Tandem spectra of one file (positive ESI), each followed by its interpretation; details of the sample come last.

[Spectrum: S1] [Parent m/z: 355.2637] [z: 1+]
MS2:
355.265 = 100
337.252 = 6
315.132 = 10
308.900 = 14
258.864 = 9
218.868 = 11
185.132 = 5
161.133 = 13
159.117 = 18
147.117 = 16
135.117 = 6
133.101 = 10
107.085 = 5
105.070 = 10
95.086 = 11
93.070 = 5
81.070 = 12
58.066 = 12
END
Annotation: Ion formula C24H35O2+; adduct and structure open. Likely class: Steroids and steroid derivatives. Estimated probability 0.99. tR 271 s.
Peak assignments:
355.265 C24H35O2+ precursor
337.252 C24H33O+ loss of H2O
185.132 C14H17+
161.133 C12H17+
159.117 C12H15+
147.117 C11H15+
135.117 C10H15+
133.101 C10H13+
107.085 C8H11+
105.070 C8H9+
95.086 C7H11+
93.070 C7H9+
81.070 C6H9+

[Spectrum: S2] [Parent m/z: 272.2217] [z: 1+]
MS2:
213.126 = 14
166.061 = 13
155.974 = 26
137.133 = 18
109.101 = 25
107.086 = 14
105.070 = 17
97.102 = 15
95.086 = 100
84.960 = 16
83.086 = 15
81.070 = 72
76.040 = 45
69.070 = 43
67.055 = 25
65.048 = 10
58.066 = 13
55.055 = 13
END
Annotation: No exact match. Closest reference: FA 12:1 amide of glycine ([M+H]+ 256.1907), shifted by +16.0313 (+CH4). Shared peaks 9, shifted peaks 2. Ion C15H30NO3+, neutral C15H29NO3. The scaffold is a hypothesis. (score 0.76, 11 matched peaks). tR 279 s.
Peak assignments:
137.133 C10H17+
109.101 C8H13+
107.086 C8H11+
105.070 C8H9+
97.102 C7H13+
95.086 C7H11+
83.086 C6H11+
81.070 C6H9+
76.040 C2H6NO2+
69.070 C5H9+
67.055 C5H7+
55.055 C4H7+

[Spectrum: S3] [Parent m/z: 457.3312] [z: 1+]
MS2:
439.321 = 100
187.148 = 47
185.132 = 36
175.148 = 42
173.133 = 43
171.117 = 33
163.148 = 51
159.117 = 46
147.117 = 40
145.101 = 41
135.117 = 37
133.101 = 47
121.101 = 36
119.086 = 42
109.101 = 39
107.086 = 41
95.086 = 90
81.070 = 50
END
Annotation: Level 3: related to the [M+H]+ ion of 9-acetyl-17-hydroxy-10,14-dimethyl-20-oxahexacyclo[11.9.0.0<2,10>.0<4,9>.0<14, 19>.0<19,21>]docosane, CC(=O)C12CCCCC1CC1C3CC4OC45CC(O)CCC5(C)C3CCC12C, with +C4H6O (+70.0419 Da). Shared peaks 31, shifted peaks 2. So [M+H]+ of C29H44O4. The link is tentative. tR 288 s.
Peak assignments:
439.321 C29H43O3+ loss of H2O
187.148 C14H19+
185.132 C14H17+
175.148 C13H19+
173.133 C13H17+
171.117 C13H15+
159.117 C12H15+
147.117 C11H15+
145.101 C11H13+
135.117 C10H15+
133.101 C10H13+
121.101 C9H13+
119.086 C9H11+
109.101 C8H13+
107.086 C8H11+
95.086 C7H11+
81.070 C6H9+

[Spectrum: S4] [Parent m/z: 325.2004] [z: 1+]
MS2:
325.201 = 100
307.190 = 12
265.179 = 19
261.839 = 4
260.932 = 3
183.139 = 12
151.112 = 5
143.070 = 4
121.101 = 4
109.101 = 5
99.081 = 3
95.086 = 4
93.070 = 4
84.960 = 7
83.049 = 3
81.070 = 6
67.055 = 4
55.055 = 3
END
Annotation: Tentative composition C18H29O5+. Estimated probability 0.85. tR 298 s.
Peak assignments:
325.201 C18H29O5+ precursor
307.190 C18H27O4+ loss of H2O
265.179 C16H25O3+ loss of C2H4O2
183.139 C11H19O2+
151.112 C10H15O+
143.070 C7H11O3+
121.101 C9H13+
109.101 C8H13+
99.081 C6H11O+
95.086 C7H11+
93.070 C7H9+
83.049 C5H7O+
81.070 C6H9+
67.055 C5H7+
55.055 C4H7+

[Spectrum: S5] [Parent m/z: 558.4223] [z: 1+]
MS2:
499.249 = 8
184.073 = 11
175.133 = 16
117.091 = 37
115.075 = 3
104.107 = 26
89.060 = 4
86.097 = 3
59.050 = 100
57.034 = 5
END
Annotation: Ion formula C27H60NO10+; adduct and structure open. Likely class: Organooxygen compounds. Estimated probability 0.96. tR 298 s.
Peak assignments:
184.073 C9H12O4+•
175.133 C9H19O3+
117.091 C6H13O2+
59.050 C3H7O+
57.034 C3H5O+

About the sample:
Species: Mus musculus
Mass spectrometer: Q Exactive
Study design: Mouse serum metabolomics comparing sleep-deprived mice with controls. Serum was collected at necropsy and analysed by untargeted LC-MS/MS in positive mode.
Treatment: sleep deprivation
Material: serum
Extract: methanol-water (4:1)
Method: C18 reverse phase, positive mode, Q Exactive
Strain: C57BL/6N
Title: ONR Primary - plasma
